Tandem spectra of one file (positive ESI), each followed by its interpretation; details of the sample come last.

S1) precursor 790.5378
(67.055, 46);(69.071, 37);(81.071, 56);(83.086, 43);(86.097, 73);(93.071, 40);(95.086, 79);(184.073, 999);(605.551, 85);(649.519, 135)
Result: The ion is C45H77NO8P+. Retention 2.8 min. Energy setting: 30.
Fragment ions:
67.055: C5H7+
81.071: C6H9+
83.086: C6H11+
86.097: C5H12N+
95.086: C7H11+
184.073: C5H15NO4P+
605.551: C39H73O4+ (C6H4NO4P lost)

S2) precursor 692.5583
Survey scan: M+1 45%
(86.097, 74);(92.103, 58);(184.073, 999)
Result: [M+H]+ of PC O-30:0, C38H78NO7P (rule-based lipid annotation). Sum composition; the individual chains are not resolved. Retention 2.8 min. Energy setting: 30.
Fragment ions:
86.097: C5H12N+
184.073: C5H15NO4P+

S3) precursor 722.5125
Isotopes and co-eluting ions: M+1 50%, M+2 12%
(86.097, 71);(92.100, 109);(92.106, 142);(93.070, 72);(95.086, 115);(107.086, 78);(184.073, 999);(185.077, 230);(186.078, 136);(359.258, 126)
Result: The ion is C41H73NO7P+. Likely class: Glycerophospholipids. Retention 2.8 min. Energy setting: 30.
Fragment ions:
86.097: C5H12N+
93.070: C7H9+
95.086: C7H11+
107.086: C8H11+
184.073: C9H12O4+•

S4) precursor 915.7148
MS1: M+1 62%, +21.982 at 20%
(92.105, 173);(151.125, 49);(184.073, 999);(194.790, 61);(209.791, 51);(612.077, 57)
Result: Not annotated. Retention 2.8 min. Energy setting: 30.

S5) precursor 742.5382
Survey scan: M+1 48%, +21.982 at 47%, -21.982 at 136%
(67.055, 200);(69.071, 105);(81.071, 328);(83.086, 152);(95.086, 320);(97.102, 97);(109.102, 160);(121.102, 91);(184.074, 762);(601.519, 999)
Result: The ion is C39H78NNaO8P+. Likely class: Glycerophospholipids. This ion alone may not settle the call. Retention 2.8 min. Energy setting: 30.
Fragment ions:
67.055: C5H7+
69.071: C5H9+
81.071: C6H9+
83.086: C6H11+
95.086: C7H11+
97.102: C7H13+
109.102: C8H13+
121.102: C9H13+
601.519: C37H70NaO4+ (C2H8NO4P lost)

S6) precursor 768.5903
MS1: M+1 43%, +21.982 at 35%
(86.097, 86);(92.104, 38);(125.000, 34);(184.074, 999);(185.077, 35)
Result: Level 3: PC O-36:4 | C44H82NO7P | [M+H]+. Only the total of carbons and double bonds is known. Retention 2.8 min. Energy setting: 30.
Fragment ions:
86.097: C5H12N+
184.074: C5H15NO4P+

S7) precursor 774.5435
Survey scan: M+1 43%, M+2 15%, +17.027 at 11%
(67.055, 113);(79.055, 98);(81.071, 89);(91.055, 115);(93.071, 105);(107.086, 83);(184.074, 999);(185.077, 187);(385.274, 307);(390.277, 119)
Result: The ion is C45H77NO7P+. Retention 2.8 min. Energy setting: 30.
Fragment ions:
67.055: C5H7+
79.055: C6H7+
81.071: C6H9+
91.055: C7H7+
93.071: C7H9+
107.086: C8H11+
184.074: C5H15NO4P+
385.274: C18H42O6P+
390.277: C20H41NO4P+

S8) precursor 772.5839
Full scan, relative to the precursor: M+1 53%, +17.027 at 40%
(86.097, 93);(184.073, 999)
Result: Likely formula C43H82NO8P ([M+H]+, ion C43H83NO8P+). Retention 2.9 min. Energy setting: 30.
Fragment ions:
86.097: C5H12N+
184.073: C5H15NO4P+

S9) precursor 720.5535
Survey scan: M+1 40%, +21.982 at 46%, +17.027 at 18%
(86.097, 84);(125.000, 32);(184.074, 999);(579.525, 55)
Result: Lipid: PC 31:0 (C39H78NO8P, [M+H]+). Retention 2.9 min. Energy setting: 30.
Fragment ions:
86.097: C5H12N+
184.074: C5H15NO4P+

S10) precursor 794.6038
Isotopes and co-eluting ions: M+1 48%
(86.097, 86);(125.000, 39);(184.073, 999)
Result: Level 3: PC O-38:5 | C46H84NO7P | [M+H]+. Sum composition; the individual chains are not resolved. Retention 2.9 min. Energy setting: 30.
Fragment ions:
86.097: C5H12N+
184.073: C5H15NO4P+

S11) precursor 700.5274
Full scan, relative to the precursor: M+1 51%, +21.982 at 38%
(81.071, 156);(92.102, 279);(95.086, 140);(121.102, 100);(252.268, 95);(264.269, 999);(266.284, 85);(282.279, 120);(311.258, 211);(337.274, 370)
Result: The ion is C39H75NO7P+. Likely class: Glycerophospholipids. Retention 2.9 min. Energy setting: 30.
Fragment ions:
81.071: C6H9+
95.086: C7H11+
121.102: C9H13+
264.269: C18H34N+
266.284: C18H36N+
282.279: C18H36NO+
337.274: C21H37O3+

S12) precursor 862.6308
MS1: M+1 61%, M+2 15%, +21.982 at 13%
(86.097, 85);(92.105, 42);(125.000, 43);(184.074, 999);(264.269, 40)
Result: [M+H]+ of PC 42:6, C50H88NO8P (rule-based lipid annotation). Sum composition; the individual chains are not resolved. Retention 2.9 min. Energy setting: 30.
Fragment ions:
86.097: C5H12N+
125.000: C2H6O4P+
184.074: C5H15NO4P+
264.269: C18H34N+

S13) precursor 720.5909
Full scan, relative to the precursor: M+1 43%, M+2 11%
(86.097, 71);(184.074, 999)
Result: [M+H]+ of PC O-32:0, C40H82NO7P (rule-based lipid annotation). Only the total of carbons and double bonds is known. Retention 2.9 min. Energy setting: 30.
Fragment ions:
86.097: C5H12N+
184.074: C5H15NO4P+

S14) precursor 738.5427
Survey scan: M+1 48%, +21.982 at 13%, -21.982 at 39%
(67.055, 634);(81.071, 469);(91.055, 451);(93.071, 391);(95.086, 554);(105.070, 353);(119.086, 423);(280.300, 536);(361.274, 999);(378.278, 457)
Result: The ion is C42H77NO7P+. Retention 2.9 min. Energy setting: 30.
Fragment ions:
67.055: C5H7+
81.071: C6H9+
91.055: C7H7+
93.071: C7H9+
95.086: C7H11+
105.070: C8H9+
119.086: C9H11+
280.300: C19H38N+
361.274: C23H37O3+
378.278: C19H41NO4P+

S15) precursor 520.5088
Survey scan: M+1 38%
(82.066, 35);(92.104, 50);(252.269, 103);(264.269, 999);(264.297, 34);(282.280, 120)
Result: Cer 18:1;O2/16:0, C34H67NO3, [M+H-H2O]+; ceramide by its class-specific fragments. Retention 2.9 min. Energy setting: 30.
Fragment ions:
252.269: C17H34N+
264.269: C18H34N+
282.280: C18H36NO+

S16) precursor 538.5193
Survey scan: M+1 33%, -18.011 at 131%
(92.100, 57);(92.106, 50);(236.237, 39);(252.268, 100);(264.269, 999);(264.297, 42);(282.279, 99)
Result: [M+H]+ of Cer 18:1;O2/16:0, C34H67NO3 (rule-based lipid annotation). Double-bond positions are not determined. Retention 2.9 min. Energy setting: 30.
Fragment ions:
264.269: C18H34N+

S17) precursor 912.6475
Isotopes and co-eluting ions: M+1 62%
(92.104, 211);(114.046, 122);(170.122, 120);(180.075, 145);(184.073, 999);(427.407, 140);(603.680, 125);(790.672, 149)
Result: [M+H]+ of PC 46:9, C54H90NO8P (rule-based lipid annotation). Sum composition; the individual chains are not resolved. Retention 2.9 min. Energy setting: 30.
Fragment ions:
114.046: C9H6+•
184.073: C5H15NO4P+

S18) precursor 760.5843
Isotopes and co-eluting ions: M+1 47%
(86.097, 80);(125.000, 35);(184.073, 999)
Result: Likely formula C42H82NO8P ([M+H]+, ion C42H83NO8P+). Retention 2.9 min. Energy setting: 30.
Fragment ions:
86.097: C5H12N+
184.073: C5H15NO4P+

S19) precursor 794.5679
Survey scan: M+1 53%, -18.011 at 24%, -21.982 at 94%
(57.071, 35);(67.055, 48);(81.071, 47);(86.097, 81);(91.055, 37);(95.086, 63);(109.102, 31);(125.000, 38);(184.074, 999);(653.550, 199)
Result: The ion is C43H82NNaO8P+. This ion alone may not settle the call. Retention 2.9 min. Energy setting: 30.
Fragment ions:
67.055: C5H7+
81.071: C6H9+
86.097: C5H12N+
95.086: C7H11+
653.550: C41H74NaO4+ (C2H8NO4P lost)

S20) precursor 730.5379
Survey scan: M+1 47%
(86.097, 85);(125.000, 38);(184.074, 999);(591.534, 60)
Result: Fragments are those of a phosphatidylcholine. Mass fits PC 32:2, C40H76NO8P, as [M+H]+. Sum composition; the individual chains are not resolved. Retention 2.9 min. Energy setting: 30.
Fragment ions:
86.097: C5H12N+
184.074: C5H15NO4P+

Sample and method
Species: Homo sapiens
Instrument: Thermo Q Exactive Orbitrap
Extract: methanol
Strain: A375
Material: melanoma cells
Method: positive ion mode, C18 reversed phase
Run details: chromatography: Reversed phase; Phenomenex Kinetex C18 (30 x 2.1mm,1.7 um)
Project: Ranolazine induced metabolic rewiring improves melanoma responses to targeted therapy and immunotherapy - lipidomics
